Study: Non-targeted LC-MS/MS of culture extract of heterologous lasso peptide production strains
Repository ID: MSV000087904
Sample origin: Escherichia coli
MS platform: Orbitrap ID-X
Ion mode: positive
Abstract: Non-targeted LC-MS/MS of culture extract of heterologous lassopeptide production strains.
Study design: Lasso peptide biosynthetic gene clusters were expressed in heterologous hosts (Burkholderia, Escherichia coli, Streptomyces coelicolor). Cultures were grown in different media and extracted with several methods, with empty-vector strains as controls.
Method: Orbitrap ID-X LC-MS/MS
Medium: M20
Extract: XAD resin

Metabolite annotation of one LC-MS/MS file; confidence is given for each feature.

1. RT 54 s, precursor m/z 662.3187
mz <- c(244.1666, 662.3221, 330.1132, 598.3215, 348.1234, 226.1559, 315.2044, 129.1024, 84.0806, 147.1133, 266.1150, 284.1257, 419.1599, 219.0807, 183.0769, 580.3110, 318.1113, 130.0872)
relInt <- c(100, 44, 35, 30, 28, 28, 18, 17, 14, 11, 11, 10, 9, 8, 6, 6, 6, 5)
label <- c("C11H22N3O3+", "precursor", NA, NA, NA, "C11H20N3O2+", NA, "C6H13N2O+", "C5H10N+", "C6H15N2O2+", "C13H12N7+", "C13H14N7O+", "C16H27N4O7S+", NA, "C8H11N2O3+", NA, NA, "C6H12NO2+")
What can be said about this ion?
Ion C27H48N7O10S+, likely [M+H]+ of C27H47N7O10S; structure open. Likely class: Polypeptides.
Ranked candidates for C27H47N7O10S [M+H]+: CC(NC(=O)C(N)CCC(=O)O)C(=O)NC(CCS(C)=O)C(=O)NC(C)C(=O)N1CCCC1C(=O)NC(CCCCN)C(=O)O (in silico) 0.17; other 0.83

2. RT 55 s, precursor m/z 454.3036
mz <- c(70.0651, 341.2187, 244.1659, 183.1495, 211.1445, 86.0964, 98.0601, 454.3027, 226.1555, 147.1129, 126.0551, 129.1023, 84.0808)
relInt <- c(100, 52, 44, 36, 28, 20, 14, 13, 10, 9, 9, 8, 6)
label <- c("C4H8N+", "C16H29N4O4+ loss of C6H11NO", "C11H22N3O3+", "C10H19N2O+", "C11H19N2O2+", "C5H12N+", "C5H8NO+", "precursor", "C11H20N3O2+", "C6H15N2O2+", "C6H8NO2+", "C6H13N2O+", "C5H10N+")
Which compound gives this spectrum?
Ion C22H40N5O5+, likely [M+H]+ of C22H39N5O5; structure open. Likely class: Polypeptides.
Ranked candidates for C22H39N5O5 [M+H]+: CCC(C)C(N)C(=O)N1CCCC1C(=O)N1CCCC1C(=O)NC(CCCCN)C(=O)O (in silico) 0.20; other 0.80

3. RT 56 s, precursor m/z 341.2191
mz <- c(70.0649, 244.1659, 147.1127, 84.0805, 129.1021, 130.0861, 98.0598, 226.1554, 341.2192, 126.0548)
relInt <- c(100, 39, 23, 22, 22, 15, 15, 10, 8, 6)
label <- c("C4H8N+ pyrrolinium (proline/pyrrolidine immonium)", "C11H22N3O3+ loss of C5H7NO", "C6H15N2O2+ loss of C10H14N2O2", "C5H10N+", "C6H13N2O+", "C6H12NO2+", "C5H8NO+", "C11H20N3O2+ loss of C5H9NO2", "precursor", "C6H8NO2+")
Best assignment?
Neutral formula C16H28N4O4 ([M+H]+); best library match prolylprolyllysine, SMILES NCCCCC(NC(=O)C1CCCN1C(=O)C1CCCN1)C(=O)O. May be an in-source fragment of 2.

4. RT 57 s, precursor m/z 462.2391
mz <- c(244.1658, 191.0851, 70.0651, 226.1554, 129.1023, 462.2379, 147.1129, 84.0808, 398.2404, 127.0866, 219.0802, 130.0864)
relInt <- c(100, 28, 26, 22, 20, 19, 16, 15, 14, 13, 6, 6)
label <- c("C11H22N3O3+", NA, "C4H8N+", "C11H20N3O2+", "C6H13N2O+", "precursor", "C6H15N2O2+", "C5H10N+", "C18H32N5O5+ loss of CH4OS", "C6H11N2O+", NA, "C6H12NO2+")
Best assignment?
Ion C19H36N5O6S+, likely [M+H]+ of C19H35N5O6S; structure open.
Ranked candidates for C19H35N5O6S [M+H]+: CC(NC(=O)C(N)CCS(C)=O)C(=O)N1CCCC1C(=O)NC(CCCCN)C(=O)O (in silico) 0.13; other 0.87

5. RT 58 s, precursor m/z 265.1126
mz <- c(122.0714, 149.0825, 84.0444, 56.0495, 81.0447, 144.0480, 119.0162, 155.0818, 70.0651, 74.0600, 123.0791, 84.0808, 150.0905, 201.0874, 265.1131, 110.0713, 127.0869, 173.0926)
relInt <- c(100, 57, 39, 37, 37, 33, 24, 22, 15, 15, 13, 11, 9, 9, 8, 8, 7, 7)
label <- c("C6H8N3+ loss of C6H9NOS", "C7H9N4+ loss of C5H8OS", "C4H6NO+ loss of C8H11N3S", "C3H6N+", "C4H5N2+ loss of C8H12N2OS", "C6H10NOS+ loss of C6H7N3", NA, NA, "C4H8N+ loss of C8H9N3OS", "C3H8NO+ loss of C9H9N3S", "C6H9N3+•", "C5H10N+ loss of C7H7N3OS", NA, NA, "precursor", "C5H8N3+ loss of C7H9NOS", "C6H11N2O+ loss of C6H6N2S", NA)
Best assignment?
The ion is C12H17N4OS+.

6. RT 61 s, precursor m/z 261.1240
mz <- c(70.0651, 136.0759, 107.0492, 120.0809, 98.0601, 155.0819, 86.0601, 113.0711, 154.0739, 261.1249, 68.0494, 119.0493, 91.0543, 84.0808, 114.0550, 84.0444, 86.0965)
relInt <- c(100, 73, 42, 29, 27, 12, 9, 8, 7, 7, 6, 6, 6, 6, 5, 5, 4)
label <- c("C4H8N+ pyrrolinium (proline/pyrrolidine immonium)", "C8H10NO+ tyrosine immonium", "C7H7O+ hydroxybenzyl", NA, "C5H8NO+ loss of C9H9NO2", "C7H11N2O2+ loss of C7H6O", NA, "C5H9N2O+ loss of C9H8O2", NA, "precursor", NA, "C8H7O+ loss of C6H10N2O2", NA, NA, NA, NA, NA)
Which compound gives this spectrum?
Level 2: cyclo(tyrosyl-prolyl) | C14H16N2O3 | [M+H]+ | O=C1C(Cc2ccc(O)cc2)N=C(O)C2CCCN12

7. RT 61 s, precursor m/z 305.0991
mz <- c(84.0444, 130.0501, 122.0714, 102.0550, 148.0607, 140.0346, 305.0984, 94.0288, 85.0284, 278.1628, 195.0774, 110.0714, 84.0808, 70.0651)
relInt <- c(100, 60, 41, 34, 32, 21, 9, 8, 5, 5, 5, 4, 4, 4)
label <- c("C4H6NO+", "C5H8NO3+ loss of C6H9NO5", NA, "C4H8NO2+", "C5H10NO4+ loss of C6H7NO4", "C6H6NO3+ loss of C5H11NO5", "precursor", "C5H4NO+", "C4H5O2+", NA, "C9H11N2O3+ loss of C2H6O5", NA, "C5H10N+", "C4H8N+")
Identity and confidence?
Ion C11H17N2O8+, likely [M+H]+ of C11H16N2O8; structure open.
Ranked candidates for C11H16N2O8 [M+H]+: NC(CCC(=O)O)C(=O)C(=O)NC(CCC(=O)O)C(=O)O 0.05; O=C(O)CCC(N=CNC(CCC(=O)O)C(=O)O)C(=O)O (in silico) 0.05; other 0.90

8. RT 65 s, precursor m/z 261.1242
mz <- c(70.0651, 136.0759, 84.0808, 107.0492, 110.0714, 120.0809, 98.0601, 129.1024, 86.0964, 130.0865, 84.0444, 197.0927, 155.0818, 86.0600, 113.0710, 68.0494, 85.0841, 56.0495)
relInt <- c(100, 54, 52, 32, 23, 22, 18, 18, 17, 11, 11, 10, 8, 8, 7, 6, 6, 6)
label <- c("C4H8N+ loss of C10H9NO3", "C8H10NO+ loss of C6H7NO2", "C5H10N+ loss of C9H7NO3", "C7H7O+ loss of C7H10N2O2", NA, "C8H10N+ loss of C6H7NO3", "C5H8NO+ loss of C9H9NO2", "C6H13N2O+ loss of C8H4O2", "C5H12N+ loss of C9H5NO3", "C6H12NO2+ loss of C8H5NO", "C4H6NO+ loss of C10H11NO2", "C9H13N2O3+ loss of C5H4", "C7H11N2O2+ loss of C7H6O", "C4H8NO+ loss of C10H9NO2", "C5H9N2O+ loss of C9H8O2", "C4H6N+ loss of C10H11NO3", NA, "C3H6N+")
Identity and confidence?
[M+H]+ of C14H16N2O3: cyclo(tyrosyl-prolyl), O=C1NC(Cc2ccc(O)cc2)C(=O)N2CCCC12, or an isomer much like it.
Ranked candidates for C14H16N2O3 [M+H]+: cyclo(tyrosyl-prolyl), O=C1NC(Cc2ccc(O)cc2)C(=O)N2CCCC12 0.45; other 0.55

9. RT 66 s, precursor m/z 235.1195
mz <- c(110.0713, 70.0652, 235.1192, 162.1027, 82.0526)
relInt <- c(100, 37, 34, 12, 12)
label <- c("C5H8N3+ loss of C6H7NO2", "C4H8N+ loss of C7H7N3O2", "precursor", "C9H12N3+ loss of C2H3NO2", NA)
Which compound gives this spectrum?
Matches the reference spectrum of Cyclo(his-pro). Formula C11H14N4O2, ion [M+H]+, structure O=C1NC(Cc2cnc[nH]2)C(=O)N2CCCC12.

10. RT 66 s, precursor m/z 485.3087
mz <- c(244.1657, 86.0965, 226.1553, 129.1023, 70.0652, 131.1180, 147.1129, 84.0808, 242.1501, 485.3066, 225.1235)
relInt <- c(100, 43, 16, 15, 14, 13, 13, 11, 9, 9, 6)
label <- c("C11H22N3O3+", "C5H12N+", "C11H20N3O2+", "C6H13N2O+", "C4H8N+", "C6H15N2O+", "C6H15N2O2+", "C5H10N+", "C11H20N3O3+", "precursor", "C11H17N2O3+")
What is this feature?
Ion C22H41N6O6+, likely [M+H]+ of C22H40N6O6; structure open. Likely class: Polypeptides.
Ranked candidates for C22H40N6O6 [M+H]+: CCC(C)C(N)C(=O)NC(CCC(N)=O)C(=O)N1CCCC1C(=O)NC(CCCCN)C(=O)O (in silico) 0.17; CC(C)CC(N)C(=O)NC(CCC(N)=O)C(=O)N1CCCC1C(=O)NC(CCCCN)C(=O)O (in silico) 0.03; other 0.80

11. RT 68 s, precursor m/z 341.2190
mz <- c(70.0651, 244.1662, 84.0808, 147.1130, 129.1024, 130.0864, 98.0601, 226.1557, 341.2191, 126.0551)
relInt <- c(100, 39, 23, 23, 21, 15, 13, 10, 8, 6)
label <- c("C4H8N+ pyrrolinium (proline/pyrrolidine immonium)", "C11H22N3O3+ loss of C5H7NO", "C5H10N+", "C6H15N2O2+ loss of C10H14N2O2", "C6H13N2O+", "C6H12NO2+", "C5H8NO+", "C11H20N3O2+ loss of C5H9NO2", "precursor", "C6H8NO2+")
What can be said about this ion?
[M+H]+, C16H28N4O4, NCCCCC(NC(=O)C1CCCN1C(=O)C1CCCN1)C(=O)O, prolylprolyllysine [level 2]

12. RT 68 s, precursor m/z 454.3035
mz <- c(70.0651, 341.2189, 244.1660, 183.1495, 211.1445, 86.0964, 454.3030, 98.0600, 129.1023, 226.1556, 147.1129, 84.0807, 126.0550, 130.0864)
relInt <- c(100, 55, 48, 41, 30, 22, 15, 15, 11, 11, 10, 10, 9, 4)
label <- c("C4H8N+", "C16H29N4O4+ loss of C6H11NO", "C11H22N3O3+", "C10H19N2O+", "C11H19N2O2+", "C5H12N+", "precursor", "C5H8NO+", "C6H13N2O+", "C11H20N3O2+", "C6H15N2O2+", "C5H10N+", "C6H8NO2+", "C6H12NO2+")
Which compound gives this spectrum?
Ion C22H40N5O5+, likely [M+H]+ of C22H39N5O5; structure open.
Ranked candidates for C22H39N5O5 [M+H]+: CCC(C)C(N)C(=O)N1CCCC1C(=O)N1CCCC1C(=O)NC(CCCCN)C(=O)O (in silico) 0.20; other 0.80

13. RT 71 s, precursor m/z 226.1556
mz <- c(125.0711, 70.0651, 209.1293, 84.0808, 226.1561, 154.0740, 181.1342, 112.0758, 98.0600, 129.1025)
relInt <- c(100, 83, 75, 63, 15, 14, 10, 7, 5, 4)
label <- c("C6H9N2O+ loss of C5H11NO", "C4H8N+ loss of C7H12N2O2", "C11H17N2O2+ loss of NH3", "C5H10N+ loss of C6H10N2O2", "precursor", "C7H10N2O2+•", "C10H17N2O+ loss of CH3NO", "C6H10NO+ loss of C5H10N2O", "C5H8NO+ loss of C6H12N2O", "C6H13N2O+ loss of C5H7NO")
What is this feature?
The ion is C11H20N3O2+.

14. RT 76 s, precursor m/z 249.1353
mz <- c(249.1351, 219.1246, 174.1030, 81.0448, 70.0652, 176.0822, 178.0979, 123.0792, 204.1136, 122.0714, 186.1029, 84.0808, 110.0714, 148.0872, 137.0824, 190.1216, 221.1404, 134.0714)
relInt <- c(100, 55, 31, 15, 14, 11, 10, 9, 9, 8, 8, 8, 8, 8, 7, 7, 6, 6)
label <- c("precursor", "C11H15N4O+ loss of CH2O", "C10H12N3+ loss of C2H5NO2", "C4H5N2+ loss of C8H12N2O2", "C4H8N+ loss of C8H9N3O2", "C9H10N3O+ loss of C3H7NO", "C9H12N3O+ loss of C3H5NO", "C6H9N3+•", "C11H14N3O+ loss of CH3NO", "C6H8N3+ loss of C6H9NO2", "C11H12N3+ loss of CH5NO2", "C5H10N+ loss of C7H7N3O2", "C5H8N3+ loss of C7H9NO2", "C8H10N3+ loss of C4H7NO2", "C6H9N4+ loss of C6H8O2", "C10H14N4+•", NA, "C7H8N3+ loss of C5H9NO2")
Best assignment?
Tentative composition C12H17N4O2+.

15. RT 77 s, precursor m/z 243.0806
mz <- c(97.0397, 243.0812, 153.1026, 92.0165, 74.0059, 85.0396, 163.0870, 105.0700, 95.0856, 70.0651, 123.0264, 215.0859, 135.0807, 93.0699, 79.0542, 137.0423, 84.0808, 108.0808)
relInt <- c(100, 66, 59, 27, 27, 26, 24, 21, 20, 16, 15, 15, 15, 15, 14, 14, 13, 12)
label <- c("C4H5N2O+ loss of C6H10O2S", "precursor", "C8H13N2O+ loss of C2H2O2S", "C2H6NOS+ loss of C8H9NO2", "C2H4NS+ loss of C8H11NO3", "C3H5N2O+ loss of C7H10O2S", "C9H11N2O+ loss of CH4O2S", "C8H9+ loss of C2H6N2O3S", "C7H11+ loss of C3H4N2O3S", "C4H8N+ loss of C6H7NO3S", "C7H7S+ loss of C3H8N2O3", "C9H15N2O2S+ loss of CO", "C9H11O+ loss of CH4N2O2S", "C7H9+ loss of C3H6N2O3S", "C6H7+ loss of C4H8N2O3S", "C8H9S+ loss of C2H6N2O3", "C5H10N+ loss of C5H5NO3S", "C7H10N+ loss of C3H5NO3S")
Annotation?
The ion is C10H15N2O3S+. This ion alone may not settle the call.

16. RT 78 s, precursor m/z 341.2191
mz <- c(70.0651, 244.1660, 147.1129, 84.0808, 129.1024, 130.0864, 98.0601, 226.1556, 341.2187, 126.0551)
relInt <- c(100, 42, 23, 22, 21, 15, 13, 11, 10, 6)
label <- c("C4H8N+ pyrrolinium (proline/pyrrolidine immonium)", "C11H22N3O3+ loss of C5H7NO", "C6H15N2O2+ loss of C10H14N2O2", "C5H10N+", "C6H13N2O+", "C6H12NO2+", "C5H8NO+", "C11H20N3O2+ loss of C5H9NO2", "precursor", "C6H8NO2+")
Best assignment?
prolylprolyllysine, C16H28N4O4, [M+H]+, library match (level 2). SMILES NCCCCC(NC(=O)C1CCCN1C(=O)C1CCCN1)C(=O)O

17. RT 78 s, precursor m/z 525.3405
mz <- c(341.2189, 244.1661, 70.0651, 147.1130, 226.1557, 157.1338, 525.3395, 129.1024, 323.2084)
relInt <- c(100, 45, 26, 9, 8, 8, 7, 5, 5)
label <- c("C16H29N4O4+ loss of C9H16N2O2", "C11H22N3O3+", "C4H8N+", "C6H15N2O2+", "C11H20N3O2+", "C8H17N2O+", "precursor", "C6H13N2O+", "C16H27N4O3+")
What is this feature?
Ion C25H45N6O6+, likely [M+H]+ of C25H44N6O6; structure open. Likely class: Polypeptides.
Ranked candidates for C25H44N6O6 [M+H]+: CCC(C)C(NC(=O)C(C)N)C(=O)N1CCCC1C(=O)N1CCCC1C(=O)NC(CCCCN)C(=O)O (in silico) 0.15; CC(C)CC(NC(=O)C(C)N)C(=O)N1CCCC1C(=O)N1CCCC1C(=O)NC(CCCCN)C(=O)O (in silico) 0.09; other 0.76

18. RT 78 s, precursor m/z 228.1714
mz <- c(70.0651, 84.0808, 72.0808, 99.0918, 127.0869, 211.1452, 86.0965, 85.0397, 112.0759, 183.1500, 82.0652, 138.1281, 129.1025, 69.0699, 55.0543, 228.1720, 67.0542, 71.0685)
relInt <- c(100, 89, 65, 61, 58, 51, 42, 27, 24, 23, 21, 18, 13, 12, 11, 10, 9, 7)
label <- c("C4H8N+ loss of C7H14N2O2", "C5H10N+ loss of C6H12N2O2", "C4H10N+ loss of C7H12N2O2", "C5H11N2+ loss of C6H11NO2", "C6H11N2O+ loss of C5H11NO", NA, "C5H12N+ loss of C6H10N2O2", "C3H5N2O+ loss of C8H17NO", "C6H10NO+ loss of C5H12N2O", "C10H19N2O+ loss of CH3NO", "C5H8N+ loss of C6H14N2O2", "C9H16N+ loss of C2H6N2O2", "C6H13N2O+ loss of C5H9NO", "C5H9+ loss of C6H13N3O2", "C4H7+ loss of C7H15N3O2", "precursor", "C5H7+ loss of C6H15N3O2", NA)
Identity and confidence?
The ion is C11H22N3O2+.
Ranked candidates for C11H21N3O2 [M+H]+: CC(C)CC1NC(=O)C(CCCN)NC1=O (in silico) 0.07; 3-(4-aminobutyl)-6-propan-2-ylpiperazine-2,5-dione, CC(C)C1NC(=O)C(CCCCN)NC1=O (in silico) 0.04; other 0.89

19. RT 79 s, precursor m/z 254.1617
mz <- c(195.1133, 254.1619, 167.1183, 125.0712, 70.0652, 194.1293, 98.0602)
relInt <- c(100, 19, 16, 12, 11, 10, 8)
label <- c("C10H15N2O2+ loss of CH5N3", "precursor", "C9H15N2O+ loss of C2H5N3O", "C6H9N2O+ loss of C5H11N3O", "C4H8N+ loss of C7H12N4O2", "C10H16N3O+ loss of CH4N2O", "C5H8NO+ loss of C6H12N4O")
What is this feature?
The ion is C11H20N5O2+. Likely class: Carboxylic acids and derivatives.

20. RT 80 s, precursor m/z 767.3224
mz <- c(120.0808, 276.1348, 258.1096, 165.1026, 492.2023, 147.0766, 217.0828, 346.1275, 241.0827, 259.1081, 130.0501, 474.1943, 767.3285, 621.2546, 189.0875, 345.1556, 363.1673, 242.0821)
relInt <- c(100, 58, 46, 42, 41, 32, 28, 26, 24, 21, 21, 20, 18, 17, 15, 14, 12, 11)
label <- c("C8H10N+", "C14H18N3O3+", NA, "C9H13N2O+", NA, "C5H11N2O3+", NA, NA, NA, "C14H15N2O3+", "C5H8NO3+", NA, "precursor", NA, NA, NA, NA, "C14H12NO3+")
Which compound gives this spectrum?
Ion C32H47N8O14+, likely [M+H]+ of C32H46N8O14; structure open.
Ranked candidates for C32H46N8O14 [M+H]+: NC(=O)CCC(NC(=O)C(CCC(=O)O)NC(=O)C(CCC(=O)O)NC(=O)C(CO)NC(=O)C(CCC(N)=O)NC(=O)C(N)Cc1ccccc1)C(=O)O 0.48; other 0.52

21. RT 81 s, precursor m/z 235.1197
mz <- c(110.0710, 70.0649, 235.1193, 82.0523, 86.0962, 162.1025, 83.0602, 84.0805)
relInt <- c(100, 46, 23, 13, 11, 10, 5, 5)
label <- c("C5H8N3+ loss of C6H7NO2", "C4H8N+ loss of C7H7N3O2", "precursor", NA, NA, "C9H12N3+ loss of C2H3NO2", "C4H7N2+ loss of C7H8N2O2", NA)
Annotation?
Neutral formula C11H14N4O2 ([M+H]+); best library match Cyclo(his-pro), SMILES O=C1NC(Cc2cnc[nH]2)C(=O)N2CCCC12.

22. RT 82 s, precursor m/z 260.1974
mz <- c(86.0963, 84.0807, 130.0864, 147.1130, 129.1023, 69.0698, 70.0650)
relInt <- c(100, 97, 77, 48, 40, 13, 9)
label <- c("C5H12N+ loss of C7H14N2O3", "C5H10N+ loss of C7H16N2O3", "C6H12NO2+ loss of C6H14N2O", "C6H15N2O2+ loss of C6H11NO", "C6H13N2O+ loss of C6H13NO2", "C5H9+ loss of C7H17N3O3", "C4H8N+ loss of C8H18N2O3")
What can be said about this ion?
The ion is C12H26N3O3+. Likely class: Carboxylic acids and derivatives.

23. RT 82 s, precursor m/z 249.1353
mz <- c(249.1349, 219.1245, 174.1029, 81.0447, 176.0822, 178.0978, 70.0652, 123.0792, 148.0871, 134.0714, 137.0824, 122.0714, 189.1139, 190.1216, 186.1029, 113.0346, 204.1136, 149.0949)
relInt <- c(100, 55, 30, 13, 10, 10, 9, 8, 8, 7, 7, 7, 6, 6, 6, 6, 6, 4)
label <- c("precursor", "C11H15N4O+ loss of CH2O", "C10H12N3+ loss of C2H5NO2", "C4H5N2+ loss of C8H12N2O2", "C9H10N3O+ loss of C3H7NO", "C9H12N3O+ loss of C3H5NO", "C4H8N+ loss of C8H9N3O2", "C6H9N3+•", "C8H10N3+ loss of C4H7NO2", "C7H8N3+ loss of C5H9NO2", "C6H9N4+ loss of C6H8O2", "C6H8N3+ loss of C6H9NO2", "C10H13N4+ loss of C2H4O2", "C10H14N4+•", "C11H12N3+ loss of CH5NO2", "C4H5N2O2+ loss of C8H12N2", "C11H14N3O+ loss of CH3NO", NA)
Which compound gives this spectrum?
Tentative composition C12H17N4O2+.

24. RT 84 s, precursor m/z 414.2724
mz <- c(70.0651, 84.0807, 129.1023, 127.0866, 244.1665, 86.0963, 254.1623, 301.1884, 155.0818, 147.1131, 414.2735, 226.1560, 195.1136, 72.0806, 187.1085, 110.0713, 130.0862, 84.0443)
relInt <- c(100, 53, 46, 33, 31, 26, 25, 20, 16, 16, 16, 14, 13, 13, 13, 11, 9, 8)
label <- c("C4H8N+", "C5H10N+", "C6H13N2O+", "C6H11N2O+", "C11H22N3O3+ loss of C8H14N2O2", "C5H12N+", NA, NA, "C7H11N2O2+", "C6H15N2O2+", "precursor", "C11H20N3O2+ loss of C8H16N2O3", "C10H15N2O2+", "C4H10N+", "C8H15N2O3+", "C5H8N3+", "C6H12NO2+", "C4H6NO+")
What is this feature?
Ion C19H36N5O5+, likely [M+H]+ of C19H35N5O5; structure open. Likely class: Polypeptides.
Ranked candidates for C19H35N5O5 [M+H]+: CC(C)CC(N)C(=O)NCC(=O)N1CCCC1C(=O)NC(CCCCN)C(=O)O (in silico) 0.13; CCC(C)C(N)C(=O)NCC(=O)N1CCCC1C(=O)NC(CCCCN)C(=O)O (in silico) 0.06; other 0.81

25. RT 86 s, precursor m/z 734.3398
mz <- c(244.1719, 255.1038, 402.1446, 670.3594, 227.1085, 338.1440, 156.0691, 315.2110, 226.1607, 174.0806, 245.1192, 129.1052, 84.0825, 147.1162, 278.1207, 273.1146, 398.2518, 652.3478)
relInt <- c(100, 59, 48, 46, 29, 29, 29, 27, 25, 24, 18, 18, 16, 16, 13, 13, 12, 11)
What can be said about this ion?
Unassigned.

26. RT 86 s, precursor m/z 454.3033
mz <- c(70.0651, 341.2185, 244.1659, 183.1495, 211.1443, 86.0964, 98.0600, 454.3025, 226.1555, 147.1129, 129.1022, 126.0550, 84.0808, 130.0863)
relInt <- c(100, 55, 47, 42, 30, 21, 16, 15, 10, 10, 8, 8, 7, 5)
label <- c("C4H8N+", "C16H29N4O4+ loss of C6H11NO", "C11H22N3O3+", "C10H19N2O+", "C11H19N2O2+", "C5H12N+", "C5H8NO+", "precursor", "C11H20N3O2+", "C6H15N2O2+", "C6H13N2O+", "C6H8NO2+", "C5H10N+", "C6H12NO2+")
Best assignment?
Ion C22H40N5O5+, likely [M+H]+ of C22H39N5O5; structure open. Likely class: Polypeptides.
Ranked candidates for C22H39N5O5 [M+H]+: CCC(C)C(N)C(=O)N1CCCC1C(=O)N1CCCC1C(=O)NC(CCCCN)C(=O)O (in silico) 0.20; other 0.80

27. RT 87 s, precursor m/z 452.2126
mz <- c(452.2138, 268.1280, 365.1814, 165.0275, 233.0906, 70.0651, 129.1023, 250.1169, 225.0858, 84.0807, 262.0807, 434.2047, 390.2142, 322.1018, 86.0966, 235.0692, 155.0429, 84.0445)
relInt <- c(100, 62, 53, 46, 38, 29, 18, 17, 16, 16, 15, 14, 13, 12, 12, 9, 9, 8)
label <- c("precursor", NA, "C17H25N4O5+ loss of CH6NNaO2", "C5H6N2NaO3+", NA, "C4H8N+", "C6H13N2O+", "C10H17N3NaO3+", "C8H11N5O3+•", "C5H10N+", "C10H13N3NaO4+ loss of C8H18N2O3", NA, NA, "C12H17N3NaO6+ loss of C6H14N2O", "C5H12N+", "C9H12N2NaO4+", "C4H8N2NaO3+", "C4H6NO+")
What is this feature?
Ion C18H31N5NaO7+, likely [M+Na]+ of C18H31N5O7; structure open. Likely class: Polypeptides.

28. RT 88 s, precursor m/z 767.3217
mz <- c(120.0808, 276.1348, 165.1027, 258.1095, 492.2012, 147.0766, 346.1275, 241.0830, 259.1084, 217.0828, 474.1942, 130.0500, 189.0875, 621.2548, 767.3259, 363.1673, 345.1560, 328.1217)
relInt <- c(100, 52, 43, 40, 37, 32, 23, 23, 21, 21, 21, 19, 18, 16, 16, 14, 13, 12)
label <- c("C8H10N+", "C14H18N3O3+", "C9H13N2O+", NA, NA, "C5H11N2O3+", NA, NA, "C14H15N2O3+", NA, NA, "C5H8NO3+", NA, NA, "precursor", NA, NA, "C7H18N7O8+")
Identity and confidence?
Ion C32H47N8O14+, likely [M+H]+ of C32H46N8O14; structure open. Likely class: Polypeptides.
Ranked candidates for C32H46N8O14 [M+H]+: NC(=O)CCC(NC(=O)C(CCC(=O)O)NC(=O)C(CCC(=O)O)NC(=O)C(CO)NC(=O)C(CCC(N)=O)NC(=O)C(N)Cc1ccccc1)C(=O)O 0.48; other 0.52

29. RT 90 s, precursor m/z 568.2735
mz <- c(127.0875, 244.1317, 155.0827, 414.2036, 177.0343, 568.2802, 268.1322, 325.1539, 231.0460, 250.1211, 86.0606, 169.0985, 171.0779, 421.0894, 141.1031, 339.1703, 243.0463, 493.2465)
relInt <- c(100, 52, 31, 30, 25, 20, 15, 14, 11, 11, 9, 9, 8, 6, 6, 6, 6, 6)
label <- c("C6H11N2O+", "C13H16N4O+•", NA, "C22H28N3O5+ loss of C2H10N4O4", NA, NA, "C15H16N4O+•", "C19H21N2O3+", "C4H11N2O9+", NA, "C4H8NO+", NA, NA, NA, "C7H13N2O+", "C20H23N2O3+", "C5H11N2O9+", NA)
Annotation?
Ion C24H38N7O9+, likely [M+H]+ of C24H37N7O9; structure open.
